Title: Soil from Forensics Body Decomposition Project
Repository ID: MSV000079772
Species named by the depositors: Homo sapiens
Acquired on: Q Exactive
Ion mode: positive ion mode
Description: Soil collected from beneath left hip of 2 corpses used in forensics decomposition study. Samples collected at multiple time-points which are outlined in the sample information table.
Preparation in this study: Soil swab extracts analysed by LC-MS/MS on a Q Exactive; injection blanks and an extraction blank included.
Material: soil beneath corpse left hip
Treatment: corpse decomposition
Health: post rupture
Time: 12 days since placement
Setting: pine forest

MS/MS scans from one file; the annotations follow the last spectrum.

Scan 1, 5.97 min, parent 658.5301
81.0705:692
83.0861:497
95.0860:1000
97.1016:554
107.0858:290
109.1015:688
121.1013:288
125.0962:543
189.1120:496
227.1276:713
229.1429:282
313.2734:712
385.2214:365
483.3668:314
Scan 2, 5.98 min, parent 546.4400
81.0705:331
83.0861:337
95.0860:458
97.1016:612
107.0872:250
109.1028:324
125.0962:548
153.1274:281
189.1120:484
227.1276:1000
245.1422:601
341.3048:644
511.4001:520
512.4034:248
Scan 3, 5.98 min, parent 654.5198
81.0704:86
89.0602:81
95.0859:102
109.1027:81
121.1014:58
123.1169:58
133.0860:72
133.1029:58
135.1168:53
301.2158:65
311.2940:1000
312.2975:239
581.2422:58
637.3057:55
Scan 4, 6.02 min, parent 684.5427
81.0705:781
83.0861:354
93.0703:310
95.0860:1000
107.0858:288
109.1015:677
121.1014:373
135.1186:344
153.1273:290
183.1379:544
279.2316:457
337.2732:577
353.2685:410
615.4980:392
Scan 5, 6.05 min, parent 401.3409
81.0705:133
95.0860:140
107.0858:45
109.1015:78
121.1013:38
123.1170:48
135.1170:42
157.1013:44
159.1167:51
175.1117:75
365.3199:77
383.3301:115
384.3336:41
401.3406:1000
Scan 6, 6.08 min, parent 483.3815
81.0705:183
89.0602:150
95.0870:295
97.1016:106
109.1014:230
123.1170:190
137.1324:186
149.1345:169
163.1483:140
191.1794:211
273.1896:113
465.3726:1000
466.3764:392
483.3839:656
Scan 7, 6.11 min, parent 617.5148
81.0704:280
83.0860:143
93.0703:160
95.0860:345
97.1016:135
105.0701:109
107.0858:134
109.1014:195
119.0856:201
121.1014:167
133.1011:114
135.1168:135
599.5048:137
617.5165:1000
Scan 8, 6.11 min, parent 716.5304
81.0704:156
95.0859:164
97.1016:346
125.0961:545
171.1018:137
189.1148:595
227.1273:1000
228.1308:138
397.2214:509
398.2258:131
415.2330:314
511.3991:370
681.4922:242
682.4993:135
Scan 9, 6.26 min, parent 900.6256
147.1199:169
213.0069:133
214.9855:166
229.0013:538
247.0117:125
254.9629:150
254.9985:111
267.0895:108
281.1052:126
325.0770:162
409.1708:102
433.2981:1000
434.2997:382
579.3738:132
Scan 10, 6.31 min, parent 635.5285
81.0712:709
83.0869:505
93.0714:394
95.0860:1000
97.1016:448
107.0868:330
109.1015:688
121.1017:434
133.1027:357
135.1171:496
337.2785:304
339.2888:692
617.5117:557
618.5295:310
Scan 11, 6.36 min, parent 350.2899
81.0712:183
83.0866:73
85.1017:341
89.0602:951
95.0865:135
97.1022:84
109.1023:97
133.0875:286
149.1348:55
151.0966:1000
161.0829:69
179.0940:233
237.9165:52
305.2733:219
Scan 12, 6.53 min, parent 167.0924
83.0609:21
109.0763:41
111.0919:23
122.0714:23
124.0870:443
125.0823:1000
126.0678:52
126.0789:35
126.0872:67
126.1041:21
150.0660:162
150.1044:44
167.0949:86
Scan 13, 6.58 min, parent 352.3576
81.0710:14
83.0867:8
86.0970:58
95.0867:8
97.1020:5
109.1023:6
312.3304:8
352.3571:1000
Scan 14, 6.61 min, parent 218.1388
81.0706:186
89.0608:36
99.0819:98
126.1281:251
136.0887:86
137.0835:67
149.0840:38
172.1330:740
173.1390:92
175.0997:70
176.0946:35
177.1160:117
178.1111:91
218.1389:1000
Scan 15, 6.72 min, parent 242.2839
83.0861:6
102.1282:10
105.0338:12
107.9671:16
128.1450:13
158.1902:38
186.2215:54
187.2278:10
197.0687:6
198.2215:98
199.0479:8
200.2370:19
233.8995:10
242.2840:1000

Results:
1 (658.5301): Ion formula C37H72NO8+; adduct and structure open.
Annotated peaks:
- 81.0705: C6H9+
- 83.0861: C6H11+
- 95.0860: C7H11+
- 97.1016: C7H13+
- 107.0858: C8H11+
- 109.1015: C8H13+
- 125.0962: C8H13O+
- 189.1120: C9H17O4+
- 227.1276: C12H19O4+
- 229.1429: C12H21O4+
- 313.2734: C19H37O3+
- 483.3668: C28H51O6+
2 (546.4400): Ion formula C30H60NO7+; adduct and structure open.
Annotated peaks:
- 81.0705: C6H9+
- 83.0861: C6H11+
- 95.0860: C7H11+
- 97.1016: C7H13+
- 125.0962: C8H13O+
- 153.1274: C10H17O+
- 189.1120: C9H17O4+
- 227.1276: C12H19O4+
- 245.1422: C15H19NO2+•
- 341.3048: C21H41O3+
- 511.4001: C30H55O6+ (loss of H2O + NH3)
3 (654.5198): Ion C34H72NO10+, likely [M+NH4]+ of C34H68O10; structure open.
Annotated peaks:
- 81.0704: C6H9+
- 95.0859: C7H11+
- 123.1169: C9H15+
- 135.1168: C10H15+
- 301.2158: C20H29O2+
- 311.2940: C20H39O2+
Chance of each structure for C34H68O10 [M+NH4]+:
- 26% CCCCCCCCCCCCCCCCCC(=O)OCCOCCOCCOCCOCCOCCOCCOCCO
- 74% none of these
4 (684.5427): Ion C39H74NO8+, likely [M+NH4]+ of C39H70O8; structure open. Estimated probability 0.93.
Annotated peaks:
- 81.0705: C6H9+
- 83.0861: C6H11+
- 93.0703: C7H9+
- 95.0860: C7H11+
- 107.0858: C8H11+
- 109.1015: C8H13+
- 153.1273: C10H17O+
- 183.1379: C11H19O2+
- 279.2316: C18H31O2+
- 337.2732: C21H37O3+
- 353.2685: C21H37O4+
5 (401.3409): C27H44O2, [M+H]+: 7-Oxocholesterol or an isomer (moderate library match). CC(C)CCCC(C)C1CCC2C3C(=O)C=C4CC(O)CCC4(C)C3CCC12C Could also be Calcidiol (C=C1CCC(O)CC1=CC=C1CCCC2(C)C1CCC2C(C)CCCC(C)(C)O). (Lipids and lipid-like molecules / Steroids and steroid derivatives).
Annotated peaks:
- 81.0705: C6H9+
- 95.0860: C7H11+
- 107.0858: C8H11+
- 109.1015: C8H13+
- 123.1170: C9H15+
- 135.1170: C10H15+
- 157.1013: C12H13+
- 159.1167: C12H15+
- 175.1117: C12H15O+
- 365.3199: C27H41+ (loss of 2 H2O)
- 383.3301: C27H43O+ (loss of H2O)
- 401.3406: C27H45O2+ (precursor)
6 (483.3815): Ion C32H51O3+, likely [M+H]+ of C32H50O3; structure open. Estimated probability 0.94.
Annotated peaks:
- 81.0705: C6H9+
- 97.1016: C7H13+
- 109.1014: C8H13+
- 123.1170: C9H15+
- 137.1324: C10H17+
- 163.1483: C12H19+
- 191.1794: C14H23+
- 465.3726: C32H49O2+ (loss of H2O)
- 483.3839: C32H51O3+ (precursor)
Chance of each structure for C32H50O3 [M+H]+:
- 10% C=C(C)C1CCC2(C=CC(=O)O)CCC3(C)C(CCC4C5(C)CCC(O)C(C)(C)C5CCC43C)C12
- 4% CCC(=O)C12CCC3(C)C(CCC4C5(C)CCC(O)C(C)(C)C5CCC43C)C1=C(C(C)C)C(=O)C2
- 86% none of these
7 (617.5148): Best ion formula, uncertain: C39H69O5+.
Annotated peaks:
- 81.0704: C6H9+
- 83.0860: C6H11+
- 93.0703: C7H9+
- 95.0860: C7H11+
- 97.1016: C7H13+
- 105.0701: C8H9+
- 107.0858: C8H11+
- 109.1014: C8H13+
- 119.0856: C9H11+
- 133.1011: C10H13+
- 135.1168: C10H15+
- 599.5048: C39H67O4+ (loss of H2O)
- 617.5165: C39H69O5+ (precursor)
8 (716.5304): Ion formula C39H74NO10+; adduct and structure open. Class: Glycerolipids.
Annotated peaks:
- 81.0704: C6H9+
- 95.0859: C7H11+
- 97.1016: C7H13+
- 125.0961: C8H13O+
- 171.1018: C9H15O3+
- 189.1148: C12H15NO+•
- 227.1273: C12H19O4+
- 415.2330: C21H35O8+
- 511.3991: C30H55O6+
- 681.4922: C39H69O9+ (loss of H2O + NH3)
- 682.4993: C39H70O9+•
9 (900.6256): Unknown.
10 (635.5285): Ion C39H71O6+, likely [M+H]+ of C39H70O6; structure open. Class: Fatty Acyls.
Annotated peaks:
- 95.0860: C7H11+
- 97.1016: C7H13+
- 109.1015: C8H13+
- 135.1171: C10H15+
- 339.2888: C21H39O3+
- 617.5117: C39H69O5+ (loss of H2O)
11 (350.2899): Ion C18H40NO5+, likely [M+NH4]+ of C18H36O5; structure open.
Annotated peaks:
- 83.0866: C6H11+
- 85.1017: C6H13+
- 95.0865: C7H11+
- 97.1022: C7H13+
- 109.1023: C8H13+
- 151.0966: C6H15O4+
Chance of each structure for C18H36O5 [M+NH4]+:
- 15% CCCCCCCCCCCOCCOCCOCCOC=O (in silico)
- 85% none of these
12 (167.0924): Ion formula C7H11N4O+; adduct and structure open.
Annotated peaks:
- 109.0763: C6H9N2+ (loss of CH2N2O)
- 124.0870: C6H10N3+ (loss of HNCO)
- 125.0823: C5H9N4+ (loss of C2H2O)
- 150.0660: C7H8N3O+ (loss of NH3)
- 167.0949: C7H11N4O+ (precursor)
13 (352.3576): Ion formula C23H46NO+; adduct and structure open.
Annotated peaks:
- 81.0710: C6H9+
- 83.0867: C6H11+
- 86.0970: C5H12N+
- 95.0867: C7H11+
- 97.1020: C7H13+
- 109.1023: C8H13+
- 352.3571: C23H46NO+ (precursor)
14 (218.1388): Ion formula C10H20NO4+; adduct and structure open. Class: Carboxylic acids and derivatives. Estimated probability 1.00.
Annotated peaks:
- 81.0706: C6H9+
- 89.0608: C4H9O2+
- 126.1281: C8H16N+ (loss of C2H4O4)
- 136.0887: C9H12O+•
- 172.1330: C9H18NO2+ (loss of CH2O2)
- 218.1389: C10H20NO4+ (precursor)
15 (242.2839): Ion formula C16H36N+; adduct and structure open. Class: Organonitrogen compounds. Estimated probability 0.99.
Annotated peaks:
- 83.0861: C6H11+
- 102.1282: C6H16N+
- 158.1902: C10H24N+ (loss of C6H12)
- 186.2215: C12H28N+ (loss of C4H8)
- 198.2215: C13H28N+ (loss of C3H8)
- 200.2370: C13H30N+ (loss of C3H6)
- 242.2840: C16H36N+ (precursor)
